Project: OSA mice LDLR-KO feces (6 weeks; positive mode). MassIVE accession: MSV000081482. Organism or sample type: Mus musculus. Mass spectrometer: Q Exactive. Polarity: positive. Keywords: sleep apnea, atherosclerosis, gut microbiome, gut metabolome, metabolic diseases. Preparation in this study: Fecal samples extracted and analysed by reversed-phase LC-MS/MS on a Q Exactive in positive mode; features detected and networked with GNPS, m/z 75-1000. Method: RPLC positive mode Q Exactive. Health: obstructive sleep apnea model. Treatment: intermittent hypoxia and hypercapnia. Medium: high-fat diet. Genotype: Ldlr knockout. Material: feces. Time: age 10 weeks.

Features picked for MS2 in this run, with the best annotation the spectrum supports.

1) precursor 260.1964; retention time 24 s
vs (over 50%):
84.081 [C5H10N+]
s (20 to 50%):
86.096 [C5H12N+]; 129.102 [C6H13N2O+]; 130.086 [C6H12NO2+]; 147.113 [C6H15N2O2+]; 260.197 [C12H26N3O3+ precursor]
m (5 to 20%):
85.084; 101.107 [C5H13N2+]; 114.066 [C4H8N3O+]; 127.050 [C5H7N2O2+]; 130.050 [C5H8NO3+]; 147.077 [C5H11N2O3+]; 243.171 [C12H23N2O3+ loss of NH3]
w (up to 5%):
84.044 [C4H6NO+]
-> The ion is C12H26N3O3+. Estimated probability 1.00.

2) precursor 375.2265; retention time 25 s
vs (over 50%):
84.081 [C5H10N+]; 86.097 [C5H12N+]; 129.102 [C6H13N2O+]; 130.087 [C6H12NO2+]; 147.113 [C6H15N2O2+]
s (20 to 50%):
70.065 [C4H8N+]; 72.081 [C4H10N+]; 201.124 [C9H17N2O3+]; 260.197 [C12H26N3O3+]; 375.225 [C16H31N4O6+ precursor]
m (5 to 20%):
84.045 [C4H6NO+]; 132.102 [C6H14NO2+]; 183.113 [C9H15N2O2+]; 200.140 [C9H18N3O2+]
-> Likely formula C16H30N4O6 ([M+H]+, ion C16H31N4O6+). Class: Polypeptides. Estimated probability 0.90.
Candidates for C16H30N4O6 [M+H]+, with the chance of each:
  aspartylleucyllysine, CC(C)CC(NC(=O)C(N)CC(=O)O)C(=O)NC(CCCCN)C(=O)O (0.27)
  aspartylisoleucyllysine, CCC(C)C(NC(=O)C(N)CC(=O)O)C(=O)NC(CCCCN)C(=O)O (0.06)
  leucylaspartyllysine, CC(C)CC(N)C(=O)NC(CC(=O)O)C(=O)NC(CCCCN)C(=O)O (0.04)
  other (0.63)

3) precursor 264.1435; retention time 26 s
vs (over 50%):
122.071; 200.128 [C10H18NO3+ loss of CH2O2 + H2O]; 228.123 [C11H18NO4+ loss of 2 H2O]; 246.133 [C11H20NO5+ loss of H2O]
s (20 to 50%):
86.096 [C5H12N+]; 182.118 [C10H16NO2+ loss of CH6O4]; 218.139 [C10H20NO4+ loss of CH2O2]
m (5 to 20%):
84.081 [C5H10N+]; 131.058; 132.102 [C6H14NO2+]; 144.048; 201.132; 229.127; 247.137
-> Likely formula C11H21NO6 ([M+H]+, ion C11H22NO6+). Estimated probability 0.98.
Candidates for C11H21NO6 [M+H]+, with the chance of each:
  CC(C)CC(NCC(=O)C(O)C(O)CO)C(=O)O (0.19)
  CC(C)CC(NCC1(O)OCC(O)C1O)C(=O)O (in silico) (0.06)
  other (0.75)

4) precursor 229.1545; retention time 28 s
vs (over 50%):
100.076 [C5H10NO+]; 229.155 [C11H21N2O3+ precursor]
s (20 to 50%):
86.096 [C5H12N+]
m (5 to 20%):
70.065 [C4H8N+]; 72.081 [C4H10N+]; 84.081 [C5H10N+]; 114.066; 114.091 [C6H12NO+]; 116.071 [C5H10NO2+]; 142.086 [C7H12NO2+ loss of C4H9NO]
w (up to 5%):
60.081 [C3H10N+]; 129.102 [C6H13N2O+]; 142.123 [C8H16NO+ loss of C3H5NO2]; 211.108
-> The ion is C11H21N2O3+. Estimated probability 0.97.

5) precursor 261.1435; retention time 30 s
vs (over 50%):
86.096 [C5H12N+]
m (5 to 20%):
84.044 [C4H6NO+]; 84.081 [C5H10N+]; 85.028 [C4H5O2+]; 87.100; 114.066; 129.102 [C6H13N2O+]; 132.102 [C6H14NO2+]; 148.061 [C5H10NO4+]; 157.134 [C8H17N2O+]; 197.129 [C10H17N2O2+ loss of CH2O2 + H2O]; 242.150; 243.133 [C11H19N2O4+ loss of H2O]; 261.144 [C11H21N2O5+ precursor]
-> Likely formula C11H20N2O5 ([M+H]+, ion C11H21N2O5+). Estimated probability 0.97.
Candidates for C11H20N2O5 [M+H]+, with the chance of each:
  Glu-Leu, CC(C)CC(NC(=O)C(N)CCC(=O)O)C(=O)O (0.19)
  glutamylisoleucine, CCC(C)C(NC(=O)C(N)CCC(=O)O)C(=O)O (0.10)
  other (0.71)

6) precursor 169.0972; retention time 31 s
vs (over 50%):
109.076 [C6H9N2+ loss of C2H4O2]; 147.025; 151.087 [C8H11N2O+ loss of H2O]; 169.097 [C8H13N2O2+ precursor]
s (20 to 50%):
70.065 [C4H8N+ loss of C4H5NO2]; 86.096 [C5H12N+ loss of C3HNO2]; 96.068; 119.030; 124.087; 152.071 [C8H10NO2+ loss of NH3]
m (5 to 20%):
95.060 [C5H7N2+ loss of C3H6O2]; 126.103; 137.041; 165.036
-> Likely formula C8H12N2O2 ([M+H]+, ion C8H13N2O2+). Estimated probability 0.92.

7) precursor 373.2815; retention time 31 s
vs (over 50%):
86.097 [C5H12N+]
s (20 to 50%):
84.081 [C5H10N+]; 129.102 [C6H13N2O+]; 130.086 [C6H12NO2+]; 147.113 [C6H15N2O2+]; 199.181 [C11H23N2O+]; 373.285 [C18H37N4O4+ precursor]
m (5 to 20%):
70.065 [C4H8N+]; 72.081 [C4H10N+]; 84.045 [C4H6NO+]; 130.050 [C5H8NO3+]; 147.077; 200.140; 260.196 [C12H26N3O3+]
-> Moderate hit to isoleucylisoleucyllysine, O=C(NC(C(=O)NC(CCCCN)C(=O)O)C(C)CC)C(N)C(C)CC; C18H36N4O4 as [M+H]+. The formula is firmer than the structure.

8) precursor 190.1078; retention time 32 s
vs (over 50%):
86.096 [C5H12N+]
m (5 to 20%):
69.070 [C5H9+]; 72.081 [C4H10N+]; 76.040 [C2H6NO2+]; 84.081 [C5H10N+]; 87.100; 132.102 [C6H14NO2+ loss of C2H2O2]; 143.118; 144.102 [C7H14NO2+ loss of CH2O2]; 144.138
w (up to 5%):
130.050 [C5H8NO3+ loss of C3H8O]; 130.086 [C6H12NO2+ loss of C2H4O2]; 156.077; 172.097 [C8H14NO3+ loss of H2O]
-> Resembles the [M+H]+ spectrum of Gly-Ile (CCC(C)C(NC(=O)CN)C(=O)O, m/z 189.1234); the precursor differs by +O -HN. (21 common, 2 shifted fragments) Formula C8H15NO4, [M+H]+. Likely change: NH replaced by O (such as amide to acid). The scaffold is a hypothesis.

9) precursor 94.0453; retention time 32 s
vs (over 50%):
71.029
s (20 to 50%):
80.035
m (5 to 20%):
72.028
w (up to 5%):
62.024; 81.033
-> Unknown.

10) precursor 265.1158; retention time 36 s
vs (over 50%):
120.045 [C7H6NO+]; 120.081 [C8H10N+]; 122.071; 150.077 [C5H12NO4+]
s (20 to 50%):
84.081 [C5H10N+]; 86.096 [C5H12N+]; 144.048
m (5 to 20%):
70.065 [C4H8N+]; 72.081 [C4H10N+]; 116.071 [C5H10NO2+]; 129.102 [C6H13N2O+]; 162.022; 179.049; 265.117 [C11H18N2NaO4+ precursor]
-> The ion is C11H18N2NaO4+. This ion alone may not settle the call. Estimated probability 0.97.

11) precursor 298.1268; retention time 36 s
vs (over 50%):
234.112 [C13H16NO3+ loss of CH2O2 + H2O]; 262.107 [C14H16NO4+ loss of 2 H2O]; 280.117 [C14H18NO5+ loss of H2O]
s (20 to 50%):
70.065 [C4H8N+]; 84.081 [C5H10N+]; 120.081 [C8H10N+]; 131.058; 132.081 [C9H10N+]; 152.057 [C4H10NO5+]; 166.072 [C5H12NO5+]; 192.102 [C11H14NO2+]
m (5 to 20%):
86.096 [C5H12N+]; 216.102 [C13H14NO2+ loss of CH6O4]; 281.121
-> Likely formula C14H19NO6 ([M+H]+, ion C14H20NO6+). Estimated probability 0.89.
Candidates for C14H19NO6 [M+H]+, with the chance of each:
  O=C(O)C(Cc1ccccc1)NCC(=O)C(O)C(O)CO (0.22)
  O=C(O)C(Cc1ccccc1)NCC1(O)OCC(O)C1O (0.18)
  O=CC(NC(Cc1ccccc1)C(=O)O)C(O)C(O)CO (in silico) (0.03)
  other (0.57)

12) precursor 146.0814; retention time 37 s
vs (over 50%):
71.049 [C4H7O+ loss of C2H5NO2]; 76.040 [C2H6NO2+ loss of C4H6O]; 84.044 [C4H6NO+ loss of C2H6O2]; 84.081 [C5H10N+ loss of CH2O3]
s (20 to 50%):
102.055 [C4H8NO2+ loss of C2H4O]; 130.050 [C5H8NO3+ loss of CH4]; 130.086
m (5 to 20%):
72.081 [C4H10N+ loss of C2H2O3]; 87.044 [C4H7O2+ loss of C2H5NO]; 100.112
w (up to 5%):
60.081; 72.053; 88.039; 100.076
-> Likely formula C6H11NO3 ([M+H]+, ion C6H12NO3+). Class: Carboxylic acids and derivatives. Estimated probability 0.96.

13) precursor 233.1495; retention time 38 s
vs (over 50%):
74.060 [C3H8NO+]
s (20 to 50%):
86.096 [C5H12N+]; 132.102 [C6H14NO2+]; 187.144 [C9H19N2O2+ loss of CH2O2]
m (5 to 20%):
56.050 [C3H6N+]; 72.081 [C4H10N+]; 87.100; 215.139 [C10H19N2O3+ loss of H2O]; 233.149 [C10H21N2O4+ precursor]
w (up to 5%):
58.066; 75.064; 84.044; 84.081; 101.071 [C4H9N2O+]
-> The ion is C10H21N2O4+. Class: Carboxylic acids and derivatives. Estimated probability 1.00.

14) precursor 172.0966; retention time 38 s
vs (over 50%):
69.070 [C5H9+]; 76.040 [C2H6NO2+ loss of C6H8O]; 86.096 [C5H12N+ loss of C3H2O3]; 172.097 [C8H14NO3+ precursor]
s (20 to 50%):
70.065 [C4H8N+]; 72.081 [C4H10N+]; 84.081 [C5H10N+ loss of C3H4O3]; 114.055 [C5H8NO2+ loss of C3H6O]; 116.071 [C5H10NO2+ loss of C3H4O]; 126.092 [C7H12NO+ loss of CH2O2]; 128.071 [C6H10NO2+ loss of C2H4O]
m (5 to 20%):
100.076 [C5H10NO+ loss of C3H4O2]; 128.107 [C7H14NO+ loss of CO2]; 129.102
-> The ion is C8H14NO3+. Estimated probability 1.00.

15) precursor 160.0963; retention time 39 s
vs (over 50%):
100.076 [C5H10NO+ loss of C2H4O2]
s (20 to 50%):
90.055 [C3H8NO2+ loss of C4H6O]
m (5 to 20%):
58.066 [C3H8N+]; 60.081 [C3H10N+]; 70.065 [C4H8N+ loss of C3H6O3]; 71.049 [C4H7O+ loss of C3H7NO2]; 72.045 [C3H6NO+ loss of C4H8O2]; 72.081 [C4H10N+ loss of C3H4O3]; 84.044 [C4H6NO+ loss of C3H8O2]; 98.060 [C5H8NO+ loss of C2H6O2]; 101.079; 114.128; 116.071 [C5H10NO2+ loss of C2H4O]; 142.086 [C7H12NO2+ loss of H2O]
-> Likely formula C7H13NO3 ([M+H]+, ion C7H14NO3+). Estimated probability 0.95.

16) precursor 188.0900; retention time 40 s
vs (over 50%):
86.096 [C5H12N+]; 132.102 [C6H14NO2+ loss of C2O2]; 143.118
m (5 to 20%):
71.049 [C4H7O+]; 72.081 [C4H10N+]; 75.055; 76.039 [C2H6NO2+]; 84.081 [C5H10N+]; 100.076 [C5H10NO+ loss of C3H4O3]; 130.050 [C5H8NO3+ loss of C3H6O]; 130.086 [C6H12NO2+ loss of C2H2O2]
w (up to 5%):
69.070 [C5H9+]; 129.102; 147.025
-> Likely formula C8H13NO4 ([M+H]+, ion C8H14NO4+). Estimated probability 0.92.

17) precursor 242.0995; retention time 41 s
vs (over 50%):
86.096 [C5H12N+]; 242.099 [C9H17NNaO5+ precursor]
s (20 to 50%):
70.065 [C4H8N+]; 84.044 [C4H6NO+]; 84.081 [C5H10N+]; 112.051; 114.066; 129.102; 132.102 [C6H14NO2+]; 197.128; 225.160
m (5 to 20%):
72.081 [C4H10N+]; 83.060; 224.089 [C9H15NNaO4+ loss of H2O]
-> Likely formula C9H17NO5 ([M+Na]+, ion C9H17NNaO5+). Estimated probability 0.94.
Candidates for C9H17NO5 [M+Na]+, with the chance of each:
  pantothenic acid, CC(C)(CO)C(O)C(=O)NCCC(=O)O (0.17)
  other (0.83)

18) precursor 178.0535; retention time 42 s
vs (over 50%):
75.027 [C3H7S+]
s (20 to 50%):
76.039 [C2H6NO2+]; 114.091 [C6H12NO+ loss of O2S]
m (5 to 20%):
70.065 [C4H8N+]; 84.081 [C5H10N+ loss of CH2O3S]; 103.021 [C4H7OS+ loss of C2H5NO2]
w (up to 5%):
61.011; 76.030; 90.037; 115.095; 119.016; 121.032; 132.048 [C5H10NOS+ loss of CH2O2]; 160.078
-> Likely formula C6H11NO3S ([M+H]+, ion C6H12NO3S+). Class: Carboxylic acids and derivatives. Estimated probability 0.95.
Candidates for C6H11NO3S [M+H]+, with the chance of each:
  2-(3-methylsulfanylpropanoylamino)acetic acid, CSCCC(=O)NCC(=O)O (in silico) (0.20)
  other (0.80)

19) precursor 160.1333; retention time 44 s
vs (over 50%):
160.133 [C8H18NO2+ precursor]
s (20 to 50%):
60.081 [C3H10N+]; 70.065 [C4H8N+ loss of C4H10O2]; 72.081 [C4H10N+ loss of C4H8O2]; 90.055 [C3H8NO2+ loss of C5H10]; 98.060 [C5H8NO+ loss of C3H10O]; 100.076 [C5H10NO+ loss of C3H8O]; 114.128 [C7H16N+ loss of CH2O2]; 132.970; 142.086
m (5 to 20%):
58.066 [C3H8N+]; 72.045 [C3H6NO+ loss of C5H12O]; 84.044 [C4H6NO+ loss of C4H12O]; 116.071 [C5H10NO2+ loss of C3H8]
-> The ion is C8H18NO2+. Estimated probability 1.00.

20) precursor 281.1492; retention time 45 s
vs (over 50%):
72.081 [C4H10N+]; 136.076 [C8H10NO+]
m (5 to 20%):
84.081; 86.097; 120.081; 123.079; 137.079; 150.077; 165.055 [C9H9O3+]; 182.081 [C9H12NO3+ loss of C5H9NO]; 281.149 [C14H21N2O4+ precursor]
w (up to 5%):
55.055 [C4H7+]; 73.084; 119.049 [C8H7O+]
-> [M+H]+ of C14H20N2O4. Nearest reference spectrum Val-Tyr, CC(C)C(N)C(=O)NC(Cc1ccc(O)cc1)C(=O)O; the fit is partial, so an isomer is as likely. Alternative with the same formula: Tyrosyl-Valine (CC(C)C(NC(=O)C(N)Cc1ccc(O)cc1)C(=O)O).

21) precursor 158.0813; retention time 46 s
vs (over 50%):
83.049 [C5H7O+ loss of C2H5NO2]
s (20 to 50%):
55.055 [C4H7+]; 70.065 [C4H8N+ loss of C3H4O3]
m (5 to 20%):
57.070 [C4H9+]; 61.040; 71.049 [C4H7O+ loss of C3H5NO2]; 84.053; 84.081 [C5H10N+ loss of C2H2O3]; 86.096 [C5H12N+ loss of C2O3]; 90.055 [C3H8NO2+ loss of C4H4O]; 113.071; 114.055 [C5H8NO2+ loss of C2H4O]; 125.003; 142.086
-> Likely formula C7H11NO3 ([M+H]+, ion C7H12NO3+). Estimated probability 0.92.
Candidates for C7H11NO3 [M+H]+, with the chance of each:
  CC(C)=CC(=O)NCC(=O)O (0.09)
  Tiglylglycine, CC=C(C)C(=O)NCC(=O)O (0.04)
  other (0.87)

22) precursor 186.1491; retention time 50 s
vs (over 50%):
86.096 [C5H12N+]
s (20 to 50%):
72.081 [C4H10N+]; 84.081 [C5H10N+]; 100.076 [C5H10NO+ loss of C5H10O]; 128.107 [C7H14NO+ loss of C3H6O]; 129.102; 132.102 [C6H14NO2+ loss of C4H6]; 143.118; 145.134
m (5 to 20%):
71.049 [C4H7O+]; 76.039 [C2H6NO2+]; 113.060 [C6H9O2+ loss of C4H11N]; 130.087 [C6H12NO2+ loss of C4H8]; 186.149 [C10H20NO2+ precursor]
-> Likely formula C10H19NO2 ([M+H]+, ion C10H20NO2+). Estimated probability 0.91.
Candidates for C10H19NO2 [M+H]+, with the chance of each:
  2-(cyclopentylamino)-3-methylbutanoic acid, CC(C)C(NC1CCCC1)C(=O)O (0.06)
  2-(but-2-enylamino)-4-methylpentanoic acid, CC=CCNC(CC(C)C)C(=O)O (0.04)
  other (0.90)

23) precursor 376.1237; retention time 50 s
vs (over 50%):
165.055 [C9H9O3+]; 183.065 [C9H11O4+]
s (20 to 50%):
86.097
m (5 to 20%):
70.065; 72.081; 84.081; 104.053; 137.060 [C8H9O2+]; 166.058; 184.069; 217.136
w (up to 5%):
84.044; 129.102; 133.061
-> The ion is C15H22NO10+. Estimated probability 1.00.

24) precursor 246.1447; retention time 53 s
vs (over 50%):
86.096 [C5H12N+]
s (20 to 50%):
132.102 [C6H14NO2+]; 201.124 [C9H17N2O3+ loss of CH3NO]
m (5 to 20%):
70.029 [C3H4NO+]; 70.065 [C4H8N+]; 72.081 [C4H10N+]; 84.081 [C5H10N+]; 87.055 [C3H7N2O+]; 114.066 [C4H8N3O+]; 115.050 [C4H7N2O2+]; 134.081; 143.118 [C7H15N2O+]; 166.086 [C9H12NO2+ loss of CH8N2O2]; 212.092
-> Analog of aspartylleucine (CC(C)CC(NC(=O)C(N)CC(=O)O)C(=O)O); mass difference -0.9840, +HN -O. (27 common, 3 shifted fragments) Ion C10H20N3O4+, neutral C10H19N3O4. Reads as O replaced by NH (such as acid to amide). Treat the relationship as a lead only.

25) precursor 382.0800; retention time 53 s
vs (over 50%):
206.045 [C10H8NO4+]
m (5 to 20%):
70.065 [C4H8N+]; 85.028 [C4H5O2+]; 86.096; 120.081 [C8H10N+]; 136.076 [C8H10NO+]; 178.050 [C9H8NO3+]; 207.048; 215.139; 252.072
w (up to 5%):
72.081 [C4H10N+]; 84.081; 173.129; 249.160
-> Likely formula C16H15NO10 ([M+H]+, ion C16H16NO10+). Estimated probability 0.91.

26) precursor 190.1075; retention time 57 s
vs (over 50%):
69.070 [C5H9+]; 76.040 [C2H6NO2+]
s (20 to 50%):
75.027; 86.097 [C5H12N+]
m (5 to 20%):
72.081 [C4H10N+]; 84.081 [C5H10N+]; 86.060 [C4H8NO+]; 89.042; 97.065 [C6H9O+ loss of C2H7NO3]; 132.048; 132.102 [C6H14NO2+ loss of C2H2O2]; 162.055; 172.076; 172.097 [C8H14NO3+ loss of H2O]
-> The ion is C8H16NO4+. Estimated probability 1.00.

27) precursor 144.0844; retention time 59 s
vs (over 50%):
144.084 [C7H14NS+ precursor]
m (5 to 20%):
86.096 [C5H12N+ loss of C2H2S]; 115.045; 116.053 [C5H10NS+ loss of C2H4]
w (up to 5%):
71.049; 84.081 [C5H10N+ loss of C2H4S]; 84.960; 88.022 [C3H6NS+ loss of C4H8]; 98.096 [C6H12N+ loss of CH2S]; 99.044; 100.112 [C6H14N+ loss of CS]; 122.019; 127.039; 129.061
-> Likely formula C7H13NS ([M+H]+, ion C7H14NS+). Estimated probability 0.91.
Candidates, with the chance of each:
  Hexyl isothiocyanate, CCCCCCN=C=S as [M+H]+ (0.22)
  3,3-diethyl-2H-1,3-thiazol-3-ium, CC[N+]1(CC)C=CSC1 as [M]+ (0.16)
  N,N-diethyl-3-methylthiiren-2-amine, CCN(CC)C1=C(C)S1 as [M+H]+ (0.10)
  2-sec-Butyl-4,5-dihydrothiazole, CCC(C)C1=NCCS1 as [M+H]+ (0.08)
  other (0.44)

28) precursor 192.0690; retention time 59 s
vs (over 50%):
75.027 [C3H7S+]; 89.042 [C4H9S+]
s (20 to 50%):
76.040 [C2H6NO2+]; 84.081 [C5H10N+]; 104.053 [C4H10NS+ loss of C3H4O3]; 144.066 [C6H10NO3+ loss of CH4S]
m (5 to 20%):
70.065 [C4H8N+]; 86.096 [C5H12N+]; 98.060 [C5H8NO+ loss of C2H6O2S]; 132.048 [C5H10NOS+ loss of C2H4O2]; 133.032 [C5H9O2S+ loss of C2H5NO]; 135.044; 146.063 [C6H12NOS+ loss of CH2O2]; 150.059 [C5H12NO2S+ loss of C2H2O]
-> Likely formula C7H13NO3S ([M+H]+, ion C7H14NO3S+). Class: Carboxylic acids and derivatives. Estimated probability 0.94.

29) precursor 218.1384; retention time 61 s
vs (over 50%):
60.045 [C2H6NO+]; 72.081 [C4H10N+]; 86.097 [C5H12N+]; 132.102 [C6H14NO2+ loss of C4H6O2]; 154.123 [C9H16NO+ loss of CH2O2 + H2O]; 172.133 [C9H18NO2+ loss of CH2O2]; 174.055
s (20 to 50%):
74.060 [C3H8NO+]; 84.081 [C5H10N+]; 90.055 [C3H8NO2+]; 120.081 [C8H10N+ loss of C2H10O4]; 130.087 [C6H12NO2+ loss of C4H8O2]; 173.131; 200.128 [C10H18NO3+ loss of H2O]
-> The ion is C10H20NO4+. Class: Carboxylic acids and derivatives. Estimated probability 1.00.

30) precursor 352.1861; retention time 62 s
vs (over 50%):
120.081 [C8H10N+]
s (20 to 50%):
72.081 [C4H10N+]; 84.081 [C5H10N+]; 86.096 [C5H12N+]; 136.076 [C8H10NO+]
m (5 to 20%):
70.065 [C4H8N+]; 84.045 [C4H6NO+]; 121.084; 129.102 [C6H13N2O+]; 143.120; 166.086 [C9H12NO2+]; 191.118 [C11H15N2O+]; 219.149 [C13H19N2O+]; 249.160 [C14H21N2O2+]
-> Likely formula C17H25N3O5 ([M+H]+, ion C17H26N3O5+). Estimated probability 0.96.
